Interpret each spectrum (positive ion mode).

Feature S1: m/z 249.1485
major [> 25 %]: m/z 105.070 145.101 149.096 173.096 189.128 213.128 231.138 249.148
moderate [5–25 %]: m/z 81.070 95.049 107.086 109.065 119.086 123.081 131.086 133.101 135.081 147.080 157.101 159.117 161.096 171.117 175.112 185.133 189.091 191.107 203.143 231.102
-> Ion formula C15H21O3+; adduct and structure open. RT 6.9 min.
Fragment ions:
- 81.070 = C6H9+
- 95.049 = C6H7O+
- 105.070 = C8H9+
- 107.086 = C8H11+
- 109.065 = C7H9O+
- 119.086 = C9H11+
- 123.081 = C8H11O+
- 131.086 = C10H11+
- 133.101 = C10H13+
- 135.081 = C9H11O+
- 145.101 = C11H13+
- 147.080 = C10H11O+
- 149.096 = C10H13O+
- 157.101 = C12H13+
- 159.117 = C12H15+
- 161.096 = C11H13O+
- 171.117 = C13H15+
- 173.096 = C12H13O+
- 175.112 = C12H15O+
- 185.133 = C14H17+
- 189.091 = C12H13O2+
- 189.128 = C13H17O+
- 191.107 = C12H15O2+
- 203.143 = C14H19O+
- 213.128 = C15H17O+
- 231.138 = C15H19O2+
- 249.148 = precursor

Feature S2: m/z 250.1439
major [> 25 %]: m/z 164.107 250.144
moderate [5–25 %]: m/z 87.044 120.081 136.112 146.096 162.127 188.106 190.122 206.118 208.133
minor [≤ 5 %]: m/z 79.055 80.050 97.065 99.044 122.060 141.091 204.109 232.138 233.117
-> Ion formula C14H20NO3+; adduct and structure open. RT 7.0 min.
Fragment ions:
- 80.050 = C5H6N+
- 87.044 = C4H7O2+
- 120.081 = C8H10N+
- 136.112 = C9H14N+
- 146.096 = C10H12N+
- 162.127 = C11H16N+
- 164.107 = C10H14NO+
- 188.106 = C12H14NO+
- 190.122 = C12H16NO+
- 206.118 = C12H16NO2+
- 208.133 = C12H18NO2+
- 250.144 = precursor

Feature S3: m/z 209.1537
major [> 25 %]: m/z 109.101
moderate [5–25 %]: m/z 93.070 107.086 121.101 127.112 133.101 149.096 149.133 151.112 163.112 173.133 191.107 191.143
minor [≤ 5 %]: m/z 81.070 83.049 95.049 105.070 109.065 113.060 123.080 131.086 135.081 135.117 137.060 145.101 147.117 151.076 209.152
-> Ion formula C13H21O2+; adduct and structure open. RT 6.8 min.
Fragment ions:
- 81.070 = C6H9+
- 93.070 = C7H9+
- 107.086 = C8H11+
- 109.101 = C8H13+
- 121.101 = C9H13+
- 127.112 = C8H15O+
- 133.101 = C10H13+
- 135.081 = C9H11O+
- 145.101 = C11H13+
- 149.096 = C10H13O+
- 149.133 = C11H17+
- 151.076 = C9H11O2+
- 151.112 = C10H15O+
- 163.112 = C11H15O+
- 173.133 = C13H17+
- 191.143 = C13H19O+
- 209.152 = precursor

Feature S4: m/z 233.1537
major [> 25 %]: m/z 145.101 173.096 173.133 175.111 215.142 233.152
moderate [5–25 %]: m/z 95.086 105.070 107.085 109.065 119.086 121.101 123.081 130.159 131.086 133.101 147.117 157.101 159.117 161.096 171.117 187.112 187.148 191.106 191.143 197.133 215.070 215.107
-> Ion formula C15H21O2+; adduct and structure open. RT 6.8 min.
Fragment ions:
- 95.086 = C7H11+
- 105.070 = C8H9+
- 107.085 = C8H11+
- 109.065 = C7H9O+
- 119.086 = C9H11+
- 121.101 = C9H13+
- 123.081 = C8H11O+
- 131.086 = C10H11+
- 133.101 = C10H13+
- 145.101 = C11H13+
- 147.117 = C11H15+
- 157.101 = C12H13+
- 159.117 = C12H15+
- 161.096 = C11H13O+
- 171.117 = C13H15+
- 173.096 = C12H13O+
- 173.133 = C13H17+
- 175.111 = C12H15O+
- 187.112 = C13H15O+
- 187.148 = C14H19+
- 191.106 = C12H15O2+
- 191.143 = C13H19O+
- 197.133 = C15H17+
- 215.142 = C15H19O+
- 233.152 = precursor

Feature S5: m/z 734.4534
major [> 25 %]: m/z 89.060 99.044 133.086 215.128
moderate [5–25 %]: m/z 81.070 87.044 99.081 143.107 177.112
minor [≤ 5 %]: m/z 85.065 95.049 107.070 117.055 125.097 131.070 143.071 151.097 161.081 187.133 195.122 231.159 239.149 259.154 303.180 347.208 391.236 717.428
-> C33H68NO16+; most likely C33H64O16 as [M+NH4]+. No structure assigned. RT 7.1 min.
Fragment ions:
- 81.070 = C6H9+
- 87.044 = C4H7O2+
- 89.060 = C4H9O2+
- 99.044 = C5H7O2+
- 99.081 = C6H11O+
- 117.055 = C5H9O3+
- 131.070 = C6H11O3+
- 133.086 = C6H13O3+
- 143.107 = C8H15O2+
- 177.112 = C8H17O4+
- 187.133 = C10H19O3+
- 215.128 = C11H19O4+
- 303.180 = C15H27O6+

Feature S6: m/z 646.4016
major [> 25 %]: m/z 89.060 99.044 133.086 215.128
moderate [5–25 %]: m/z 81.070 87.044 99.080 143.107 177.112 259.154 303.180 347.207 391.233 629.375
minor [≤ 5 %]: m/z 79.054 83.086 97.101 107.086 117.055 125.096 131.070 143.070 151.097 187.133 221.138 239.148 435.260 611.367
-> C29H60NO14+; most likely C29H56O14 as [M+NH4]+. No structure assigned. RT 6.9 min.
Fragment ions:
- 81.070 = C6H9+
- 87.044 = C4H7O2+
- 89.060 = C4H9O2+
- 97.101 = C7H13+
- 99.044 = C5H7O2+
- 99.080 = C6H11O+
- 125.096 = C8H13O+
- 131.070 = C6H11O3+
- 133.086 = C6H13O3+
- 143.107 = C8H15O2+
- 177.112 = C8H17O4+
- 215.128 = C11H19O4+
- 259.154 = C13H23O5+
- 303.180 = C15H27O6+
- 347.207 = C17H31O7+
- 629.375 = C29H57O14+
Possible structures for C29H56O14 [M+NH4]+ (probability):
- 0.21 C#CCOCCOCCOCCOCCOCCOCCOCCOCCOCCOCCOCCOCCOCCO
- 0.79 something else

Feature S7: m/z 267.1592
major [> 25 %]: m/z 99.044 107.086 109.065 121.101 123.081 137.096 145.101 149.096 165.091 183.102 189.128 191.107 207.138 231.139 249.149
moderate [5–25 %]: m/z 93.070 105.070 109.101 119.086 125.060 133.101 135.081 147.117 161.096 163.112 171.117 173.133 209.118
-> Ion formula C15H23O4+; adduct and structure open. RT 6.9 min.
Fragment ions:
- 93.070 = C7H9+
- 99.044 = C5H7O2+
- 105.070 = C8H9+
- 107.086 = C8H11+
- 109.065 = C7H9O+
- 109.101 = C8H13+
- 119.086 = C9H11+
- 121.101 = C9H13+
- 123.081 = C8H11O+
- 125.060 = C7H9O2+
- 133.101 = C10H13+
- 135.081 = C9H11O+
- 137.096 = C9H13O+
- 145.101 = C11H13+
- 147.117 = C11H15+
- 149.096 = C10H13O+
- 161.096 = C11H13O+
- 163.112 = C11H15O+
- 165.091 = C10H13O2+
- 171.117 = C13H15+
- 173.133 = C13H17+
- 183.102 = C10H15O3+
- 189.128 = C13H17O+
- 191.107 = C12H15O2+
- 207.138 = C13H19O2+
- 209.118 = C12H17O3+
- 231.139 = C15H19O2+
- 249.149 = C15H21O3+
Possible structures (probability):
- 0.05 Dihydroartemisinin, CC1CCC2C(C)C(O)OC3OC4(C)CCC1C32OO4 as [M+H-H2O]+
- 0.05 CC1=COC2OC3(C)CCC4C(C)CCC1C24OO3 as [M+H]+
- 0.90 something else

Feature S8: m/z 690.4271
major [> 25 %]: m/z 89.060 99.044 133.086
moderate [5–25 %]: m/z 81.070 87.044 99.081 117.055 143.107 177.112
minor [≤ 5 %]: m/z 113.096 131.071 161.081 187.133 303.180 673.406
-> C31H64NO15+; most likely C31H60O15 as [M+NH4]+. No structure assigned. RT 6.9 min.
Fragment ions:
- 81.070 = C6H9+
- 87.044 = C4H7O2+
- 89.060 = C4H9O2+
- 99.044 = C5H7O2+
- 99.081 = C6H11O+
- 117.055 = C5H9O3+
- 133.086 = C6H13O3+
- 143.107 = C8H15O2+
- 177.112 = C8H17O4+
Possible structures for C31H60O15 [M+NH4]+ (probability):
- 0.19 C#CCOCCOCCOCCOCCOCCOCCOCCOCCOCCOCCOCCOCCOCCOCCO
- 0.06 C=CC(=O)OCCOCCOCCOCCOCCOCCOCCOCCOCCOCCOCCOCCOCCOCC
- 0.75 something else

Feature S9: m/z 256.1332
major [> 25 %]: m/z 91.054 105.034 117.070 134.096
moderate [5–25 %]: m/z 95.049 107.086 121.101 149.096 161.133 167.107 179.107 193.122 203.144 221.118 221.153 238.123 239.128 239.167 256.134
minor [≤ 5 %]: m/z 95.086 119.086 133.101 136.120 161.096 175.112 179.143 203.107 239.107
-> Level 3: C16H17NO2 | [M+H]+ | N-Benzoyl-L-phenylalaninol or isomer | O=C(NC(CO)Cc1ccccc1)c1ccccc1. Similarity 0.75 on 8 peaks. RT 6.9 min.
Fragment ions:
- 91.054 = C7H7+
- 95.049 = C6H7O+
- 105.034 = C7H5O+
- 117.070 = C9H9+
- 134.096 = C9H12N+
- 238.123 = C16H16NO+
- 239.107 = C16H15O2+
- 256.134 = precursor

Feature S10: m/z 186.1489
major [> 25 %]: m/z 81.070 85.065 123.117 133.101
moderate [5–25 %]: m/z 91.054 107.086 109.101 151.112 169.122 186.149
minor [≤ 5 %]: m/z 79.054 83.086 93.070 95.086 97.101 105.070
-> Ion formula C10H20NO2+; adduct and structure open. RT 6.8 min.
Fragment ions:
- 79.054 = C6H7+
- 81.070 = C6H9+
- 83.086 = C6H11+
- 85.065 = C5H9O+
- 91.054 = C7H7+
- 105.070 = C8H9+
- 107.086 = C8H11+
- 109.101 = C8H13+
- 123.117 = C9H15+
- 133.101 = C10H13+
- 151.112 = C10H15O+
- 169.122 = C10H17O2+
- 186.149 = precursor

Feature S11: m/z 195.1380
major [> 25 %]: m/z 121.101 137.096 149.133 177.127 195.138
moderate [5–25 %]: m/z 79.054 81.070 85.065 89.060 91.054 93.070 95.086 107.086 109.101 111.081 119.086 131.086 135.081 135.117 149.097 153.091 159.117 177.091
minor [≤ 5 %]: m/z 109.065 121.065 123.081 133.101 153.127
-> Ion formula C12H19O2+; adduct and structure open. RT 6.9 min.
Fragment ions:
- 79.054 = C6H7+
- 81.070 = C6H9+
- 85.065 = C5H9O+
- 91.054 = C7H7+
- 93.070 = C7H9+
- 95.086 = C7H11+
- 107.086 = C8H11+
- 109.065 = C7H9O+
- 109.101 = C8H13+
- 111.081 = C7H11O+
- 119.086 = C9H11+
- 121.065 = C8H9O+
- 121.101 = C9H13+
- 123.081 = C8H11O+
- 131.086 = C10H11+
- 133.101 = C10H13+
- 135.081 = C9H11O+
- 135.117 = C10H15+
- 137.096 = C9H13O+
- 149.097 = C10H13O+
- 149.133 = C11H17+
- 153.091 = C9H13O2+
- 153.127 = C10H17O+
- 159.117 = C12H15+
- 177.127 = C12H17O+
- 195.138 = precursor

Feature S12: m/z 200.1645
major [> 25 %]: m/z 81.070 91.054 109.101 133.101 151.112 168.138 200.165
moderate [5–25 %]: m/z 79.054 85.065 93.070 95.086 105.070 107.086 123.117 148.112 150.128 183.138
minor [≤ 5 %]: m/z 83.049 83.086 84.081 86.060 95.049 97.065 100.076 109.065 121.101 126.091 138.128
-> Ion formula C11H22NO2+; adduct and structure open. RT 6.8 min.
Fragment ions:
- 79.054 = C6H7+
- 81.070 = C6H9+
- 83.049 = C5H7O+
- 83.086 = C6H11+
- 84.081 = C5H10N+
- 85.065 = C5H9O+
- 91.054 = C7H7+
- 93.070 = C7H9+
- 95.049 = C6H7O+
- 95.086 = C7H11+
- 97.065 = C6H9O+
- 100.076 = C5H10NO+
- 105.070 = C8H9+
- 107.086 = C8H11+
- 109.065 = C7H9O+
- 109.101 = C8H13+
- 121.101 = C9H13+
- 123.117 = C9H15+
- 126.091 = C7H12NO+
- 133.101 = C10H13+
- 138.128 = C9H16N+
- 148.112 = C10H14N+
- 150.128 = C10H16N+
- 151.112 = C10H15O+
- 168.138 = C10H18NO+
- 183.138 = C11H19O2+
- 200.165 = precursor

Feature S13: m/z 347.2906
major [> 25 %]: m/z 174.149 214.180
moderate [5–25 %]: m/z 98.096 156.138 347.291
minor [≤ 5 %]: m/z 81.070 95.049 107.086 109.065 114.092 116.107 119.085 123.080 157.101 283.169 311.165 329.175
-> Ion formula C18H39N2O4+; adduct and structure open. RT 7.1 min.
Fragment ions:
- 98.096 = C6H12N+
- 116.107 = C6H14NO+
- 156.138 = C9H18NO+
- 174.149 = C9H20NO2+
- 214.180 = C12H24NO2+
- 347.291 = precursor

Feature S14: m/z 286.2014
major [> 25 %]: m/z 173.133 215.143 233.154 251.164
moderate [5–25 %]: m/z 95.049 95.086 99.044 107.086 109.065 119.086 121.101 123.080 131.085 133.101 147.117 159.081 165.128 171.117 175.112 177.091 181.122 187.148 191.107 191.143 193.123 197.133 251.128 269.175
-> Ion formula C15H28NO4+; adduct and structure open. RT 6.8 min.
Fragment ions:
- 95.049 = C6H7O+
- 95.086 = C7H11+
- 99.044 = C5H7O2+
- 107.086 = C8H11+
- 109.065 = C7H9O+
- 119.086 = C9H11+
- 121.101 = C9H13+
- 123.080 = C8H11O+
- 131.085 = C10H11+
- 133.101 = C10H13+
- 147.117 = C11H15+
- 165.128 = C11H17O+
- 171.117 = C13H15+
- 173.133 = C13H17+
- 175.112 = C12H15O+
- 181.122 = C11H17O2+
- 187.148 = C14H19+
- 191.107 = C12H15O2+
- 191.143 = C13H19O+
- 193.123 = C12H17O2+
- 197.133 = C15H17+
- 215.143 = C15H19O+
- 233.154 = C15H21O2+
- 251.164 = C15H23O3+
- 269.175 = C15H25O4+

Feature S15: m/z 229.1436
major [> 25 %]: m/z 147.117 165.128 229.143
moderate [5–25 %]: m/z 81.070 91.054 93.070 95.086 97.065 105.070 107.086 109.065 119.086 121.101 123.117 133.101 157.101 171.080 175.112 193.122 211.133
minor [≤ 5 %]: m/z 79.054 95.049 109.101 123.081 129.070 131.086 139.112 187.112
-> Level 3: C12H20O4 | [M+H]+ | FA 12:2;O2 or isomer. The places of the oxygens and of any double bond are not determined. RT 7.0 min.
Fragment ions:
- 79.054 = C6H7+
- 81.070 = C6H9+
- 91.054 = C7H7+
- 93.070 = C7H9+
- 95.049 = C6H7O+
- 95.086 = C7H11+
- 97.065 = C6H9O+
- 105.070 = C8H9+
- 107.086 = C8H11+
- 109.065 = C7H9O+
- 109.101 = C8H13+
- 119.086 = C9H11+
- 121.101 = C9H13+
- 123.081 = C8H11O+
- 123.117 = C9H15+
- 129.070 = C10H9+
- 133.101 = C10H13+
- 147.117 = C11H15+
- 157.101 = C12H13+
- 165.128 = C11H17O+
- 175.112 = C12H15O+
- 193.122 = C12H17O2+
- 229.143 = precursor

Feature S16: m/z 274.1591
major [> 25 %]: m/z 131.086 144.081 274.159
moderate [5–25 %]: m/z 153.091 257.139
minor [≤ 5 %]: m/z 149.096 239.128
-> C20H20N+; most likely C20H19N as [M+H]+. No structure assigned. RT 6.8 min.
Fragment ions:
- 131.086 = C10H11+
- 144.081 = C10H10N+
- 274.159 = precursor

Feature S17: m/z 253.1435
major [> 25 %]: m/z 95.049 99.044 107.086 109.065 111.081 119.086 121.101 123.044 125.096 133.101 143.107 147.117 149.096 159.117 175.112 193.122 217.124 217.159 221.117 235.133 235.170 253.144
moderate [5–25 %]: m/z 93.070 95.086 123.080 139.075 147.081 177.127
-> Ion formula C14H21O4+; adduct and structure open. RT 6.9 min.
Fragment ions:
- 93.070 = C7H9+
- 95.049 = C6H7O+
- 95.086 = C7H11+
- 99.044 = C5H7O2+
- 107.086 = C8H11+
- 109.065 = C7H9O+
- 111.081 = C7H11O+
- 119.086 = C9H11+
- 121.101 = C9H13+
- 123.044 = C7H7O2+
- 123.080 = C8H11O+
- 125.096 = C8H13O+
- 133.101 = C10H13+
- 139.075 = C8H11O2+
- 143.107 = C8H15O2+
- 147.081 = C10H11O+
- 147.117 = C11H15+
- 149.096 = C10H13O+
- 159.117 = C12H15+
- 175.112 = C12H15O+
- 177.127 = C12H17O+
- 193.122 = C12H17O2+
- 221.117 = C13H17O3+
- 235.133 = C14H19O3+
- 253.144 = precursor

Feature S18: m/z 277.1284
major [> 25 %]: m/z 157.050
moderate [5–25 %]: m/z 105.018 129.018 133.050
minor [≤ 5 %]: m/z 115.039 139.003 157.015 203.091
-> Triethyl citrate, C12H20O7, [M+H]+, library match (level 2). SMILES CCOC(=O)CC(O)(CC(=O)OCC)C(=O)OCC. RT 7.0 min.
Fragment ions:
- 105.018 = C3H5O4+
- 115.039 = C5H7O3+
- 129.018 = C5H5O4+
- 133.050 = C5H9O4+
- 157.050 = C7H9O4+
- 203.091 = C9H15O5+

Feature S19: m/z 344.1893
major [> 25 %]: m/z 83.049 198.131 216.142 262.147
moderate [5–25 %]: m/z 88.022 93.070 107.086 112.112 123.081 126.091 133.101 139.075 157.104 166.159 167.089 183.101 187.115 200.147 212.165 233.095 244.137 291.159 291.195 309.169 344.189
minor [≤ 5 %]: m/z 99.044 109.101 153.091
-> C17H30NO4S+; most likely C17H29NO4S as [M+H]+. No structure assigned. RT 6.8 min.
Fragment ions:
- 83.049 = C5H7O+
- 88.022 = C3H6NS+
- 93.070 = C7H9+
- 99.044 = C5H7O2+
- 107.086 = C8H11+
- 109.101 = C8H13+
- 112.112 = C7H14N+
- 123.081 = C8H11O+
- 126.091 = C7H12NO+
- 133.101 = C10H13+
- 139.075 = C8H11O2+
- 153.091 = C9H13O2+
- 157.104 = C9H17S+
- 166.159 = C11H20N+
- 167.089 = C10H15S+
- 183.101 = C10H15O3+
- 187.115 = C10H19OS+
- 198.131 = C11H20NS+
- 200.147 = C11H22NS+
- 212.165 = C12H22NO2+
- 216.142 = C11H22NOS+
- 244.137 = C12H22NO2S+
- 262.147 = C12H24NO3S+
- 344.189 = precursor

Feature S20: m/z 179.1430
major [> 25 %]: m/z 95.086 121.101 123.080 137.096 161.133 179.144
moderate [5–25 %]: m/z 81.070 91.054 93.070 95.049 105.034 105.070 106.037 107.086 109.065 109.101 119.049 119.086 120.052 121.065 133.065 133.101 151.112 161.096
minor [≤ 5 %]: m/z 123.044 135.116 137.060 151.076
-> C12H19O+; most likely C12H18O as [M+H]+. No structure assigned. RT 6.9 min.
Fragment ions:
- 81.070 = C6H9+
- 91.054 = C7H7+
- 93.070 = C7H9+
- 95.049 = C6H7O+
- 95.086 = C7H11+
- 105.070 = C8H9+
- 107.086 = C8H11+
- 109.065 = C7H9O+
- 109.101 = C8H13+
- 119.086 = C9H11+
- 121.065 = C8H9O+
- 121.101 = C9H13+
- 123.080 = C8H11O+
- 133.101 = C10H13+
- 135.116 = C10H15+
- 137.096 = C9H13O+
- 151.112 = C10H15O+
- 161.133 = C12H17+
- 179.144 = precursor

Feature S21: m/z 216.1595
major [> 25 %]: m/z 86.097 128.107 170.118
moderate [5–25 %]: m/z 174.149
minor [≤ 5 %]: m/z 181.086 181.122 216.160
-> Ethyl 3-(N-butylacetamido)propionate, CCCCN(CCC(=O)OCC)C(C)=O; C11H21NO3, [M+H]+. No standard was run. RT 7.1 min.
Fragment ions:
- 86.097 = C5H12N+
- 128.107 = C7H14NO+ (piece *CN(CCCC)C(C)=O)
- 170.118 = C9H16NO2+
- 174.149 = C9H20NO2+
- 216.160 = precursor
Possible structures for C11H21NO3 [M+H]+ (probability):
- 0.96 Ethyl 3-(N-butylacetamido)propionate, CCCCN(CCC(=O)OCC)C(C)=O
- 0.04 something else

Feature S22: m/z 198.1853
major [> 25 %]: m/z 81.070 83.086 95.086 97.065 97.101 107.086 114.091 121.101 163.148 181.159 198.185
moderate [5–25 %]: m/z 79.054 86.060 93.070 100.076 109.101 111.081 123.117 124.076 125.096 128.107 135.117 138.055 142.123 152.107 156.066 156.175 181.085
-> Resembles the [M+H-H2O]+ spectrum of 3-hydroxylauric acid (CCCCCCCCCC(O)CC(=O)O, m/z 199.1693); the precursor differs by +HN -O. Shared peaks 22, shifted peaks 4. That gives C12H24NO+. Reads as O replaced by NH (such as acid to amide). The formula is firmer than the structure. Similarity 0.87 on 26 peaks. RT 6.9 min.
Fragment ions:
- 79.054 = C6H7+
- 81.070 = C6H9+
- 83.086 = C6H11+
- 86.060 = C4H8NO+
- 93.070 = C7H9+
- 95.086 = C7H11+
- 97.065 = C6H9O+
- 97.101 = C7H13+
- 100.076 = C5H10NO+
- 107.086 = C8H11+
- 109.101 = C8H13+
- 111.081 = C7H11O+
- 114.091 = C6H12NO+
- 121.101 = C9H13+
- 123.117 = C9H15+
- 125.096 = C8H13O+
- 128.107 = C7H14NO+
- 135.117 = C10H15+
- 142.123 = C8H16NO+
- 163.148 = C12H19+
- 181.159 = C12H21O+
- 198.185 = precursor

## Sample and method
Source given for the study: environmental samples
MS platform: Q Exactive
Preparation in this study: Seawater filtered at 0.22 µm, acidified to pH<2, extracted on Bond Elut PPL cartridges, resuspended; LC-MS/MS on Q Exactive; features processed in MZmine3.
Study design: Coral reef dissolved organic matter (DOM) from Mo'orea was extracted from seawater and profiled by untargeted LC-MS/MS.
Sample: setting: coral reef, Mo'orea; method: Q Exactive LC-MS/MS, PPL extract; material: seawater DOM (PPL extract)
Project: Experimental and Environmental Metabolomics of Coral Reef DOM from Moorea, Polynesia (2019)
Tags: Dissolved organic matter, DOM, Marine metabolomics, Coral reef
